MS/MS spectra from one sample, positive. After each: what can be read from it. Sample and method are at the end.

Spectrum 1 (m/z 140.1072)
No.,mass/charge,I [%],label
1,67.055,3,C5H7+ (loss of C3H7NO)
2,81.071,5,C6H9+ (loss of C2H5NO)
3,95.086,13,C7H11+ (loss of CH3NO)
4,111.069,10,
5,112.077,10,C6H10NO+ (loss of C2H4)
6,122.061,3,
7,122.097,11,C8H12N+ (loss of H2O)
8,123.081,9,C8H11O+ (loss of NH3)
9,123.117,5,
10,140.107,100,C8H14NO+ precursor
Result: Ion formula C8H14NO+; adduct and structure open. Retention 574 s.

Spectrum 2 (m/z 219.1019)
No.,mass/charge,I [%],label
1,129.070,25,C10H9+ (loss of C3H6O3)
2,131.086,34,C10H11+ (loss of C3H4O3)
3,133.102,19,C10H13+ (loss of C3H2O3)
4,141.070,22,C11H9+ (loss of C2H6O3)
5,159.081,20,C11H11O+ (loss of C2H4O2)
6,174.068,44,C11H10O2+•
7,189.092,74,C12H13O2+ (loss of CH2O)
8,190.095,16,
9,201.092,32,C13H13O2+ (loss of H2O)
10,219.102,100,C13H15O3+ precursor
Result: Ion formula C13H15O3+; adduct and structure open. Retention 579 s.

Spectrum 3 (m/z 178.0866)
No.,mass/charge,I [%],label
1,88.022,6,
2,91.055,21,C7H7+ (loss of C3H5NO2)
3,105.071,6,C8H9+ (loss of C2H3NO2)
4,119.050,26,C8H7O+ (loss of C2H5NO)
5,134.060,5,C8H8NO+ (loss of C2H4O)
6,147.044,28,C9H7O2+ (loss of CH5N)
7,151.076,9,C9H11O2+ (loss of HCN)
8,160.076,16,C10H10NO+ (loss of H2O)
9,161.060,8,C10H9O2+ (loss of NH3)
10,178.087,100,C10H12NO2+ precursor
Result: Ion formula C10H12NO2+; adduct and structure open. Retention 580 s.

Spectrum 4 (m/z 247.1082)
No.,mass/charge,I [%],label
1,130.066,36,C9H8N+ indolylmethyl (quinolinium)
2,132.081,20,C9H10N+ from *Cc1c[nH]c2ccccc12
3,146.060,40,C9H8NO+
4,159.092,100,C10H11N2+ tryptophan immonium
5,160.095,13,
6,170.061,18,C11H8NO+ (loss of C2H7NO2)
7,188.071,94,C11H10NO2+ from *C(Cc1c[nH]c2ccccc12)C(=O)O
8,189.075,14,
9,201.103,60,C12H13N2O+ (loss of CH2O2)
10,205.098,19,C11H13N2O2+ (loss of C2H2O)
Result: C13H14N2O3, seen as [M+H]+. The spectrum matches N-Acetyltryptophan, c12ccccc1[nH]cc2CC(NC(C)=O)C(=O)O (MSI level 2). Compound class: Organic acids and derivatives > Carboxylic acids and derivatives. Retention 580 s.

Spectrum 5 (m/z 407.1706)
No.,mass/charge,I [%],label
1,55.019,12,C3H3O+
2,131.050,13,C9H7O+
3,137.060,29,C8H9O2+
4,167.071,13,C9H11O3+
5,177.055,17,C10H9O3+
6,181.050,100,C9H9O4+
7,209.081,18,C11H13O4+
8,235.097,13,C13H15O4+
9,389.161,65,C21H25O7+ (loss of H2O)
10,390.163,18,
Result: Likely formula C21H26O8 ([M+H]+, ion C21H27O8+). Class: Dibenzylbutane lignans. Retention 583 s.
Ranked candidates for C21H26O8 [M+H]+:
0.18 COc1cc(CC(CO)C(CO)C(=O)c2cc(OC)c(O)c(OC)c2)ccc1O (in silico)
0.82 other

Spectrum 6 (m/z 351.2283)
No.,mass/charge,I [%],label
1,86.097,100,C5H12N+
2,107.050,72,C7H7O+
3,137.060,11,C8H9O2+
4,215.082,9,
5,245.187,66,C12H25N2O3+
6,246.190,10,
7,318.030,10,
8,319.034,7,
9,336.039,7,
10,351.228,10,C19H31N2O4+ precursor
Result: Likely formula C19H30N2O4 ([M+H]+, ion C19H31N2O4+). Class: Carboxylic acids and derivatives. Retention 584 s.

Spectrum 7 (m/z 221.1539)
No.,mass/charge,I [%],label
1,81.071,35,C6H9+
2,91.055,30,C7H7+
3,93.071,48,C7H9+
4,105.071,36,C8H9+
5,107.086,29,C8H11+
6,119.086,46,C9H11+
7,161.133,77,C12H17+ (loss of C2H4O2)
8,185.133,38,C14H17+ (loss of 2 H2O)
9,203.144,42,C14H19O+ (loss of H2O)
10,221.154,100,C14H21O2+ precursor
Result: Ion formula C14H21O2+; adduct and structure open. Retention 585 s.

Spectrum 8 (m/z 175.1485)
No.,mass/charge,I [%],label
1,81.071,23,C6H9+ (loss of C7H10)
2,91.055,21,C7H7+ (loss of C6H12)
3,93.071,21,C7H9+ (loss of C6H10)
4,95.086,16,C7H11+ (loss of C6H8)
5,105.071,20,C8H9+ (loss of C5H10)
6,119.086,43,C9H11+ (loss of C4H8)
7,129.147,17,
8,133.102,27,C10H13+ (loss of C3H6)
9,147.117,17,C11H15+ (loss of C2H4)
10,175.149,100,C13H19+ precursor
Result: Ion formula C13H19+; adduct and structure open. Retention 586 s.

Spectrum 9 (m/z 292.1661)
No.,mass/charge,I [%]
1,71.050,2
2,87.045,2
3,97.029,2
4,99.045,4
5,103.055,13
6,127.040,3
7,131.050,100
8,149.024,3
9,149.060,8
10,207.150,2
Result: Unassigned. Retention 587 s.

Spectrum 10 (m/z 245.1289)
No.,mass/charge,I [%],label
1,90.056,6,C3H8NO2+
2,96.082,10,C6H10N+
3,97.102,12,C7H13+
4,107.050,14,C7H7O+
5,125.097,11,C8H13O+
6,134.061,33,C8H8NO+
7,139.087,15,C7H11N2O+
8,151.087,100,C8H11N2O+ (loss of C6H6O)
9,152.091,9,
10,189.113,10,
Result: Likely formula C14H16N2O2 ([M+H]+, ion C14H17N2O2+). Class: Benzene and substituted derivatives. Retention 589 s.

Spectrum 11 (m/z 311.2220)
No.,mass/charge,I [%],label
1,73.029,23,C3H5O2+
2,81.071,31,C6H9+
3,83.086,21,C6H11+
4,93.071,25,C7H9+
5,95.086,23,C7H11+
6,107.086,30,C8H11+
7,125.097,100,C8H13O+
8,275.201,60,C18H27O2+ (loss of 2 H2O)
9,293.212,83,C18H29O3+ (loss of H2O)
10,311.221,80,C18H31O4+ precursor
Result: Ion formula C18H31O4+; adduct and structure open. Retention 595 s.

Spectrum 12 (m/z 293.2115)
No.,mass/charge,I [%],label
1,79.055,16,C6H7+
2,81.071,20,C6H9+
3,93.071,22,C7H9+
4,95.050,20,C6H7O+
5,105.070,15,C8H9+
6,107.086,21,C8H11+
7,149.097,26,C10H13O+
8,275.201,64,C18H27O2+ (loss of H2O)
9,276.205,19,
10,293.212,100,C18H29O3+ precursor
Result: Ion formula C18H29O3+; adduct and structure open. Class: Fatty Acyls. Retention 596 s.

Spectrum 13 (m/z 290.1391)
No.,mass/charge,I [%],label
1,103.040,20,C4H7O3+
2,188.108,16,C12H14NO+
3,200.107,82,C13H14NO+ (loss of C3H6O3)
4,201.111,12,
5,212.108,60,C14H14NO+ (loss of C2H6O3)
6,213.111,12,
7,226.123,21,C15H16NO+ (loss of CH2O2 + H2O)
8,230.118,43,C14H16NO2+ (loss of C2H4O2)
9,254.118,12,C16H16NO2+ (loss of 2 H2O)
10,290.139,100,C16H20NO4+ precursor
Result: Ion formula C16H20NO4+; adduct and structure open. Retention 596 s.

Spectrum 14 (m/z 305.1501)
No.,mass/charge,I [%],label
1,124.076,8,C7H10NO+
2,136.076,99,C8H10NO+
3,137.080,9,
4,152.071,23,C8H10NO2+
5,164.071,100,C9H10NO2+
6,165.075,11,
7,170.082,7,C8H12NO3+
8,182.082,22,C9H12NO3+
9,287.140,12,C16H19N2O3+ (loss of H2O)
10,305.151,6,C16H21N2O4+ precursor
Result: Ion formula C16H21N2O4+; adduct and structure open. Class: Pyridines and derivatives. Retention 598 s.

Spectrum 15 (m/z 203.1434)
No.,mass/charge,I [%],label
1,81.071,27,C6H9+
2,95.086,52,C7H11+
3,105.071,48,C8H9+ (loss of C6H10O)
4,109.102,37,C8H13+ (loss of C6H6O)
5,117.070,31,C9H9+ (loss of C5H10O)
6,119.086,54,C9H11+ (loss of C5H8O)
7,133.102,61,C10H13+ (loss of C4H6O)
8,147.117,77,C11H15+ (loss of C3H4O)
9,159.117,46,C12H15+ (loss of C2H4O)
10,203.144,100,C14H19O+ precursor
Result: Ion formula C14H19O+; adduct and structure open. Retention 599 s.

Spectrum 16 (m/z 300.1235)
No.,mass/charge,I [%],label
1,89.060,8,
2,91.055,8,C7H7+
3,93.071,8,C7H9+
4,107.049,6,C7H7O+
5,121.065,56,C8H9O+
6,135.044,9,C8H7O2+
7,145.029,9,C9H5O2+
8,163.039,100,C9H7O3+
9,164.043,12,
10,300.124,37,C17H18NO4+ precursor
Result: Tentative: n-trans-caffeoyltyramine (C17H17NO4, [M+H]+), c1(O)ccc(CCNC(=O)C=Cc2ccc(O)c(O)c2)cc1, or a close isomer. (Cinnamic acids and derivatives). Retention 606 s.

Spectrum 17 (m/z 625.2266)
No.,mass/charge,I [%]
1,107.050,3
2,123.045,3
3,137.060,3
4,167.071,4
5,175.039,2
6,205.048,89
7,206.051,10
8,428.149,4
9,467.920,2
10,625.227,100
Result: Unassigned. Retention 609 s.

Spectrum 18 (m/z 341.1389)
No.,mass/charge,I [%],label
1,129.070,36,C10H9+
2,161.060,23,C10H9O2+
3,167.071,46,C9H11O3+
4,187.076,56,C12H11O2+
5,221.096,22,C16H13O+
6,249.091,27,C17H13O2+ (loss of C3H8O3)
7,281.118,50,C18H17O3+ (loss of C2H4O2)
8,309.113,65,C19H17O4+ (loss of CH4O)
9,310.117,19,
10,341.139,100,C20H21O5+ precursor
Result: Ion formula C20H21O5+; adduct and structure open. Retention 614 s.

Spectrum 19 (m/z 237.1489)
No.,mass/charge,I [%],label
1,57.034,33,C3H5O+
2,81.071,33,C6H9+
3,93.071,36,C7H9+
4,95.086,30,C7H11+
5,107.086,51,C8H11+
6,119.086,41,C9H11+
7,147.081,34,C10H11O+ (loss of C4H10O2)
8,193.050,42,
9,219.138,34,C14H19O2+ (loss of H2O)
10,237.148,100,C14H21O3+ precursor
Result: Ion formula C14H21O3+; adduct and structure open. Retention 619 s.

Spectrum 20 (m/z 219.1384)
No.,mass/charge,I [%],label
1,105.071,62,C8H9+
2,117.071,48,C9H9+
3,131.086,58,C10H11+ (loss of C4H8O2)
4,133.102,67,C10H13+ (loss of C4H6O2)
5,145.102,52,C11H13+ (loss of C3H6O2)
6,147.081,82,C10H11O+ (loss of C4H8O)
7,159.117,82,C12H15+ (loss of C2H4O2)
8,173.133,49,C13H17+ (loss of CH2O2)
9,189.091,45,C12H13O2+ (loss of C2H6)
10,219.138,100,C14H19O2+ precursor
Result: Ion formula C14H19O2+; adduct and structure open. Retention 619 s.

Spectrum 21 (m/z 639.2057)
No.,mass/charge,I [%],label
1,107.049,1,
2,205.048,88,C9H10NaO4+
3,206.051,9,
4,218.056,3,
5,232.072,2,
6,415.137,3,
7,429.152,4,
8,639.207,100,C31H36NaO13+ precursor
Result: Likely formula C31H36O13 ([M+Na]+, ion C31H36NaO13+). Retention 620 s.

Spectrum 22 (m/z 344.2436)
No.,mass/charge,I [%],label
1,62.061,5,C2H8NO+
2,81.071,11,C6H9+
3,84.082,7,C5H10N+
4,101.024,8,C4H5O3+
5,102.092,100,C5H12NO+
6,103.095,6,
7,107.050,3,
8,123.117,16,C9H15+
9,128.108,5,C7H14NO+
10,344.244,58,C18H34NO5+ precursor
Result: Likely formula C18H33NO5 ([M+H]+, ion C18H34NO5+). Class: Fatty Acyls. Retention 622 s.
Ranked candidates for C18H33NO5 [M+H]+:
0.07 CCCOC(=O)CCC(=O)OC1CC(C)(C)N(CCO)C(C)(C)C1 (in silico)
0.04 CC(C)OC(=O)CCC(=O)OC1CC(C)(C)N(CCO)C(C)(C)C1 (in silico)
0.89 other

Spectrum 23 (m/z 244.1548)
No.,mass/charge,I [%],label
1,86.097,32,
2,91.055,10,C7H7+
3,93.071,17,C7H9+
4,97.102,11,C7H13+
5,107.050,18,C7H7O+
6,112.076,62,
7,121.065,100,C8H9O+
8,137.060,45,
9,151.076,57,C9H11O2+ (loss of C3H11NO2)
10,203.144,10,
Result: Ion formula C12H22NO4+; adduct and structure open. Retention 627 s.

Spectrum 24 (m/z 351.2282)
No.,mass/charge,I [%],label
1,70.066,3,
2,86.097,100,C5H12N+
3,87.101,6,
4,107.050,69,C7H7O+
5,108.053,5,
6,112.076,2,
7,132.102,4,
8,245.187,68,C12H25N2O3+
9,246.190,11,
10,351.228,7,C19H31N2O4+ precursor
Result: Likely formula C19H30N2O4 ([M+H]+, ion C19H31N2O4+). Class: Carboxylic acids and derivatives. Retention 635 s.

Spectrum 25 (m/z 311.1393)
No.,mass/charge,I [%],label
1,107.050,100,C7H7O+
2,108.053,10,
3,118.066,5,C8H8N+
4,144.081,7,C10H10N+
5,146.060,37,C9H8NO+
6,147.064,4,
7,188.071,80,C11H10NO2+
8,189.074,12,
9,294.113,40,C18H16NO3+ (loss of NH3)
10,295.117,12,
Result: Level 3: C18H18N2O3 | [M+H]+ | O=C(O)C(Cc1c[nH]c2ccccc12)NCc1ccccc1O or isomer. Retention 638 s.

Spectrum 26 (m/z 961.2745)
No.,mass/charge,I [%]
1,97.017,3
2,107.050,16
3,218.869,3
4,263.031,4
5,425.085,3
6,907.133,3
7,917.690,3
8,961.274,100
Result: Unknown. Retention 643 s.

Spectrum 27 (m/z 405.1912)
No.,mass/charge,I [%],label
1,107.050,7,C7H7O+
2,131.050,7,C9H7O+
3,161.060,7,C10H9O2+
4,163.076,13,C10H11O2+
5,167.071,100,C9H11O3+
6,168.074,9,
7,193.086,16,C11H13O3+
8,355.155,10,C21H23O5+ (loss of CH6O2)
9,387.181,9,C22H27O6+ (loss of H2O)
10,405.193,8,C22H29O7+ precursor
Result: Ion formula C22H29O7+; adduct and structure open. Retention 645 s.

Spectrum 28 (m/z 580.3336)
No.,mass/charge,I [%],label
1,81.071,21,C6H9+
2,85.029,30,C4H5O2+
3,95.086,29,C7H11+
4,109.102,22,C8H13+
5,121.102,36,C9H13+
6,147.117,35,C11H15+
7,203.180,100,C15H23+
8,221.191,61,C15H25O+
9,239.201,34,C15H27O2+
10,401.254,21,C21H37O7+
Result: Likely formula C27H46O12 ([M+NH4]+, ion C27H50NO12+). Retention 646 s.

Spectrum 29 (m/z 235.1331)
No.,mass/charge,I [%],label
1,81.071,36,C6H9+
2,93.071,40,C7H9+
3,109.065,30,C7H9O+
4,121.065,100,C8H9O+
5,157.102,17,C12H13+ (loss of C2H6O3)
6,175.112,25,C12H15O+ (loss of C2H4O2)
7,189.127,20,C13H17O+ (loss of CH2O2)
8,199.112,24,C14H15O+ (loss of 2 H2O)
9,217.123,46,C14H17O2+ (loss of H2O)
10,235.133,36,C14H19O3+ precursor
Result: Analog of Rupestonic acid (C=C(C(=O)O)C1CCC(C)C2CC(=O)C(C)=C2C1); mass difference -14.0157, -CH2. Formula C14H18O3, [M+H]+. The formula is firmer than the structure. Retention 647 s.

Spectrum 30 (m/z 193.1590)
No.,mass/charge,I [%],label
1,95.086,42,C7H11+ (loss of C6H10O)
2,105.070,27,C8H9+ (loss of C5H12O)
3,107.086,36,C8H11+ (loss of C5H10O)
4,109.102,64,C8H13+ (loss of C5H8O)
5,119.086,42,C9H11+ (loss of C4H10O)
6,123.081,33,C8H11O+ (loss of C5H10)
7,133.102,46,C10H13+ (loss of C3H8O)
8,135.117,75,C10H15+ (loss of C3H6O)
9,175.149,42,C13H19+ (loss of H2O)
10,193.159,100,C13H21O+ precursor
Result: Ion formula C13H21O+; adduct and structure open. Retention 648 s.
Ranked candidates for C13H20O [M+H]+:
0.12 Ionone, CC(=O)C=CC1C(C)=CCCC1(C)C
0.88 other

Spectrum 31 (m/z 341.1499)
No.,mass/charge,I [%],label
1,133.029,4,
2,137.060,100,C8H9O2+
3,138.063,9,
4,146.061,16,C9H8NO+
5,166.087,6,
6,188.071,46,C11H10NO2+
7,189.075,6,
8,205.097,7,
9,324.124,14,
10,341.145,11,
Result: Level 3: C19H20N2O4 | [M+H]+ | COc1cc(CNC(Cc2c[nH]c3ccccc23)C(=O)O)ccc1O or isomer. Retention 652 s.

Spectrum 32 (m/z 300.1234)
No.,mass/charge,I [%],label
1,84.045,6,
2,91.055,7,C7H7+
3,93.070,14,C7H9+
4,121.065,59,C8H9O+
5,135.044,11,C8H7O2+
6,145.029,9,C9H5O2+
7,147.044,33,
8,163.039,100,C9H7O3+
9,164.043,12,
10,300.124,52,C17H18NO4+ precursor
Result: C17H17NO4, [M+H]+: n-trans-caffeoyltyramine or an isomer (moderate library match). O=C(C=Cc1ccc(O)c(O)c1)NCCc1ccc(O)cc1. Class: Phenylpropanoids and polyketides / Cinnamic acids and derivatives. Retention 653 s.

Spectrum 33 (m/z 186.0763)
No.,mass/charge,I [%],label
1,69.034,66,C4H5O+
2,81.034,100,C5H5O+
3,85.029,68,C4H5O2+
4,88.022,61,
5,122.061,43,C7H8NO+ (loss of CH2O2 + H2O)
6,126.055,84,C6H8NO2+ (loss of C2H4O2)
7,127.040,46,C6H7O3+ (loss of C2H5NO)
8,144.066,81,C6H10NO3+ (loss of C2H2O)
9,168.066,34,C8H10NO3+ (loss of H2O)
10,186.076,71,C8H12NO4+ precursor
Result: Ion formula C8H12NO4+; adduct and structure open. Retention 662 s.

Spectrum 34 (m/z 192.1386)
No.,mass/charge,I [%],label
1,58.066,9,C3H8N+
2,79.055,9,C6H7+
3,91.055,14,C7H7+
4,105.070,84,C8H9+ (loss of C4H9NO)
5,115.055,9,C9H7+ (loss of C3H11NO)
6,133.065,100,C9H9O+ (loss of C3H9N)
7,133.102,15,C10H13+ (loss of C2H5NO)
8,147.117,10,C11H15+ (loss of CH3NO)
9,161.060,79,
10,192.138,45,C12H18NO+ precursor
Result: Ion formula C12H18NO+; adduct and structure open. Retention 662 s.

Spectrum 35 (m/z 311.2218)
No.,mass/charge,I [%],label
1,69.071,47,C5H9+
2,73.029,100,C3H5O2+
3,81.071,58,C6H9+
4,95.086,35,C7H11+
5,107.050,36,C7H7O+
6,107.086,35,C8H11+
7,239.149,43,
8,275.201,38,
9,293.212,57,C18H29O3+ (loss of H2O)
10,311.221,43,C18H31O4+ precursor
Result: Ion formula C18H31O4+; adduct and structure open. Retention 664 s.

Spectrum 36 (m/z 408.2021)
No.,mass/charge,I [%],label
1,89.060,12,C4H9O2+
2,103.040,10,C4H7O3+
3,133.066,13,C9H9O+
4,161.060,13,C10H9O2+
5,167.071,38,C9H11O3+
6,175.076,100,C11H11O2+
7,176.079,12,
8,193.087,70,C11H13O3+
9,194.090,9,
10,355.155,27,C21H23O5+ (loss of 2 H2O + NH3)
Result: Likely formula C21H26O7 ([M+NH4]+, ion C21H30NO7+). Retention 667 s.

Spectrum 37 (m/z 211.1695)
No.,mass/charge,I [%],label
1,95.086,57,C7H11+
2,109.102,88,C8H13+
3,111.081,41,C7H11O+
4,119.086,40,
5,123.081,41,C8H11O+ (loss of C5H12O)
6,133.102,44,C10H13+ (loss of C3H10O2)
7,135.117,54,C10H15+ (loss of C3H8O2)
8,137.097,100,C9H13O+ (loss of C4H10O)
9,175.149,64,C13H19+ (loss of 2 H2O)
10,193.159,42,C13H21O+ (loss of H2O)
Result: Ion formula C13H23O2+; adduct and structure open. Retention 670 s.

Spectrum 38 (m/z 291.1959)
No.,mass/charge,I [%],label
1,67.055,9,C5H7+
2,81.071,12,C6H9+
3,93.071,9,C7H9+
4,107.050,12,C7H7O+
5,109.065,36,C7H9O+
6,119.086,9,C9H11+
7,131.086,13,C10H11+
8,145.102,9,C11H13+
9,273.186,15,C18H25O2+ (loss of H2O)
10,291.196,100,C18H27O3+ precursor
Result: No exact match. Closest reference: FA 18:3;O2 ([M+H-H2O]+ 293.2111), shifted by -2.0157 (-H2). Ion formula C18H27O3+. The formula is firmer than the structure. Retention 673 s.

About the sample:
Organism or sample type: Cyrtopodium glutiniferum
Instrument: Q Exactive Plus
Preparation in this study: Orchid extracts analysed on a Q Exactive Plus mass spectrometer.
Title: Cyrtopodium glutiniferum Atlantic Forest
